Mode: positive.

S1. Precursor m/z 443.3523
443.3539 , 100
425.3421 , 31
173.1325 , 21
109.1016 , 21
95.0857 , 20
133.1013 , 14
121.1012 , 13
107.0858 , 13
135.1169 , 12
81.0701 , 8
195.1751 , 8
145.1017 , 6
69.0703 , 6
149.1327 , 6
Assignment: Composition C29H47O3+; not identified further. Estimated probability 0.99. Eluted at 5.7 min.
Peak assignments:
69.0703 C5H9+
81.0701 C6H9+
95.0857 C7H11+
107.0858 C8H11+
109.1016 C8H13+
121.1012 C9H13+
133.1013 C10H13+
135.1169 C10H15+
145.1017 C11H13+
149.1327 C11H17+
173.1325 C13H17+
195.1751 C13H23O+
425.3421 C29H45O2+ (loss of H2O)
443.3539 C29H47O3+ (precursor)

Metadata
Sample origin: Homo sapiens
Acquired on: Q Exactive
Study design: Study assesses how swabs used for collecting fecal samples affect LC-MS metabolomics. Swab types S1, S2 and S3 were extracted with water, ethanol or methanol at different concentrations, alongside swab-free blanks and fecal dilution series.
Run details: extract: 100% water; method: C18 RP-UHPLC Q Exactive positive; material: feces; swab type: S3
Title: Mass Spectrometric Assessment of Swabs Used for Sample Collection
